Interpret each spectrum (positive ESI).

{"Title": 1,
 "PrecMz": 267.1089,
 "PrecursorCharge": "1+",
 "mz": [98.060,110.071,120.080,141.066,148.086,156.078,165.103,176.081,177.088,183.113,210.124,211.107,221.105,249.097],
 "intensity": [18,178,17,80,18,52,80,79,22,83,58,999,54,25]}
C11H15N4O4+; most likely C11H14N4O4 as [M+H]+. No structure assigned. Confidence 0.83. tR 66 s.
Fragment ions: m/z 110.071 C5H8N3+ loss of C6H7NO4; m/z 141.066 C6H9N2O2+ loss of C5H6N2O2; m/z 165.103 C9H13N2O+ loss of C2H2N2O3; m/z 176.081 C9H10N3O+ loss of C2H5NO3; m/z 183.113 C9H15N2O2+ loss of C2N2O2; m/z 211.107 C10H15N2O3+ loss of CN2O; m/z 221.105 C10H13N4O2+ loss of CH2O2
Possible structures for C11H14N4O4 [M+H]+ (probability): 22% O=C1CCC(C(=O)NC(Cc2cnc[nH]2)C(=O)O)N1; 78% other

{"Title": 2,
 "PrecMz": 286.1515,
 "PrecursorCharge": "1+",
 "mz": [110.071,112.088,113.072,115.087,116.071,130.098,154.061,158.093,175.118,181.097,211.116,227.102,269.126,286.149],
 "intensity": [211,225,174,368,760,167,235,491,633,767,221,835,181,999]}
C11H20N5O4+; most likely C11H19N5O4 as [M+H]+. No structure assigned. Confidence 0.84. tR 67 s.
Fragment ions: m/z 110.071 C5H8N3+ loss of C6H12N2O4; m/z 113.072 C5H9N2O+ loss of C6H11N3O3; m/z 115.087 C5H11N2O+ loss of C6H9N3O3; m/z 116.071 C5H10NO2+ loss of C6H10N4O2; m/z 130.098 C5H12N3O+ loss of C6H8N2O3; m/z 154.061 C6H8N3O2+ loss of C5H12N2O2; m/z 158.093 C6H12N3O2+ loss of C5H8N2O2; m/z 175.118 C6H15N4O2+ loss of C5H5NO2; m/z 181.097 C9H13N2O2+ loss of C2H7N3O2; m/z 227.102 C10H15N2O4+ loss of CH5N3; m/z 269.126 C11H17N4O4+ loss of NH3; m/z 286.149 precursor
Possible structures for C11H19N5O4 [M+H]+ (probability): 20% NC(N)=NCCCC(NC(=O)C1CCC(=O)N1)C(=O)O; 80% other

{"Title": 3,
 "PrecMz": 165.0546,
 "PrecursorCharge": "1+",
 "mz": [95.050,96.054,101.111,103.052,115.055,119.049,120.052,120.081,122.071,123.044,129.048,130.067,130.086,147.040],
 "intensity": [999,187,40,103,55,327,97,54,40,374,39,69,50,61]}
Composition C9H9O3+; not identified further. This ion alone may not settle the call. Confidence 0.94. tR 98 s.
Fragment ions: m/z 95.050 C6H7O+ loss of C3H2O2; m/z 119.049 C8H7O+ loss of CH2O2; m/z 123.044 C7H7O2+ loss of C2H2O

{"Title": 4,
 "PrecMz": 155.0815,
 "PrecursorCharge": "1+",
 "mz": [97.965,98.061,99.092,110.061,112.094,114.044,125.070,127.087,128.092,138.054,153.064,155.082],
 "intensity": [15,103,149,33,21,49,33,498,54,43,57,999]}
Composition C7H11N2O2+; not identified further. Class: Carboxylic acids and derivatives. Confidence 1.00. tR 126 s.
Fragment ions: m/z 98.061 C5H8NO+ loss of C2H3NO; m/z 99.092 C5H11N2+ loss of C2O2; m/z 125.070 C6H9N2O+ loss of CH2O; m/z 127.087 C6H11N2O+ loss of CO; m/z 138.054 C7H8NO2+ loss of NH3; m/z 155.082 precursor

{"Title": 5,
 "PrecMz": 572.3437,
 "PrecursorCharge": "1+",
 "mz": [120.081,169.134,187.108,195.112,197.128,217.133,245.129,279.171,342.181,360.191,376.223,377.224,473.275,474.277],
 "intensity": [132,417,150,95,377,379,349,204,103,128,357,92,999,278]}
C30H46N5O6+; most likely C30H45N5O6 as [M+H]+. No structure assigned. Class: Polypeptides. Confidence 0.97. tR 298 s.
Fragment ions: m/z 120.081 C8H10N+; m/z 169.134 C9H17N2O+; m/z 187.108 C8H15N2O3+; m/z 195.112 C10H15N2O2+; m/z 197.128 C10H17N2O2+; m/z 217.133 C13H17N2O+; m/z 245.129 C14H17N2O2+; m/z 279.171 C15H23N2O3+; m/z 342.181 C19H24N3O3+; m/z 360.191 C19H26N3O4+; m/z 376.223 C20H30N3O4+ loss of C10H16N2O2; m/z 473.275 C25H37N4O5+ loss of C5H9NO
Possible structures for C30H45N5O6 [M+H]+ (probability): 45% CC(C)CC(NC(=O)C(Cc1ccccc1)NC(=O)C1CCCN1C(=O)C1CCCN1C(=O)C(N)C(C)C)C(=O)O; 4% CCC(C)C(NC(=O)C(Cc1ccccc1)NC(=O)C1CCCN1C(=O)C1CCCN1C(=O)C(N)C(C)C)C(=O)O (in silico); 51% other

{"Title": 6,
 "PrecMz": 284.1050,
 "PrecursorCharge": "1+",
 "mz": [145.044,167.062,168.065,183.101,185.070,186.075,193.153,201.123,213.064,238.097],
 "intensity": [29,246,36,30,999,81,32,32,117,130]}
C15H14N3O3+; most likely C15H13N3O3 as [M+H]+. No structure assigned. Confidence 0.97. tR 493 s.
Fragment ions: m/z 185.070 C11H9N2O+ loss of C4H5NO2; m/z 213.064 C12H9N2O2+ loss of C3H5NO; m/z 238.097 C14H12N3O+ loss of CH2O2
Possible structures for C15H13N3O3 [M+H]+ (probability): 51% 2-(9H-pyrido[3,4-b]indole-3-carbonylamino)propanoic acid, CC(NC(=O)c1cc2c(cn1)[nH]c1ccccc12)C(=O)O; 8% CC(NC(=O)c1nccc2c1[nH]c1ccccc12)C(=O)O (in silico); 41% other

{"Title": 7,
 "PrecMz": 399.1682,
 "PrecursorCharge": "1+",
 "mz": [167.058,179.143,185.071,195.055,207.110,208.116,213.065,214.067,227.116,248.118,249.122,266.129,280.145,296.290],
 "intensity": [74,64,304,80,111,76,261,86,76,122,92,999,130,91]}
C20H23N4O5+; most likely C20H22N4O5 as [M+H]+. No structure assigned. Class: Carboxylic acids and derivatives. Confidence 0.95. tR 496 s.
Fragment ions: m/z 179.143 C12H19O+; m/z 185.071 C11H9N2O+; m/z 195.055 C12H7N2O+; m/z 213.065 C12H9N2O2+ loss of C8H14N2O3; m/z 248.118 C16H14N3+ loss of C4H9NO5; m/z 249.122 C13H17N2O3+ loss of C7H6N2O2; m/z 266.129 C16H16N3O+ loss of C4H7NO4; m/z 280.145 C17H18N3O+ loss of C3H5NO4
Possible structures for C20H22N4O5 [M+H]+ (probability): 22% CC(C)C(NC(=O)c1cc2c(cn1)[nH]c1ccccc12)C(=O)NC(CO)C(=O)O (in silico); 78% other

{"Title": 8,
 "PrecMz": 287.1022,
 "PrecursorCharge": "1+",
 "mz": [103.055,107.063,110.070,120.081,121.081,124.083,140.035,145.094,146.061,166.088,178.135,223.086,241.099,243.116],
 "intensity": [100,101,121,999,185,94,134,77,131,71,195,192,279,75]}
C15H15N2O4+; most likely C15H14N2O4 as [M+H]+. No structure assigned. Class: Carboxylic acids and derivatives. Confidence 0.93. tR 514 s.
Fragment ions: m/z 103.055 C8H7+ loss of C7H8N2O4; m/z 120.081 C8H10N+ loss of C7H5NO4; m/z 140.035 C6H6NO3+ loss of C9H9NO; m/z 223.086 C14H11N2O+ loss of CH2O2 + H2O; m/z 241.099 C14H13N2O2+ loss of CH2O2

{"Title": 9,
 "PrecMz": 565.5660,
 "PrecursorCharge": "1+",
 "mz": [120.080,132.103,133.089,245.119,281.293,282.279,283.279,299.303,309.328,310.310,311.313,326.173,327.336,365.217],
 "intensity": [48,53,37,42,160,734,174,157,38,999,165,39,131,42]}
C36H73N2O2+; most likely C36H72N2O2 as [M+H]+. No structure assigned. Class: Fatty Acyls. Confidence 0.96. tR 545 s.
Fragment ions: m/z 120.080 C8H10N+; m/z 132.103 C6H14NO2+; m/z 282.279 C18H36NO+; m/z 310.310 C20H40NO+; m/z 327.336 C20H43N2O+
Possible structures for C36H72N2O2 [M+H]+ (probability): 63% N-[2-(hexadecanoylamino)ethyl]octadecanamide, CCCCCCCCCCCCCCCCCC(=O)NCCNC(=O)CCCCCCCCCCCCCCC; 37% other

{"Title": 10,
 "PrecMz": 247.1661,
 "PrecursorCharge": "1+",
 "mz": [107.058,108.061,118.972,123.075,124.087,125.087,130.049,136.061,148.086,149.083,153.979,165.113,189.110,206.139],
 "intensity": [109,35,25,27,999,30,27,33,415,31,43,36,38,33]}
Composition C12H19N6+; not identified further. This ion alone may not settle the call. Confidence 0.94. tR 787 s.
Fragment ions: m/z 124.087 C6H10N3+ loss of C6H9N3; m/z 148.086 C8H10N3+ loss of C4H9N3

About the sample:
Organism: Staphylococcus aureus
Mass spectrometer: maXis
Preparation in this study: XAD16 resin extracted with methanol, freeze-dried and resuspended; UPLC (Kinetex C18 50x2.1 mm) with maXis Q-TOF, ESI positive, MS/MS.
Sample metadata: strain: JE2; method: C18 reversed phase, maXis Q-TOF, ESI positive; extract: methanol-water (4:1); material: culture XAD16 extract; treatment: monoculture; medium: BHI with XAD16; setting: anaerobic
Dataset: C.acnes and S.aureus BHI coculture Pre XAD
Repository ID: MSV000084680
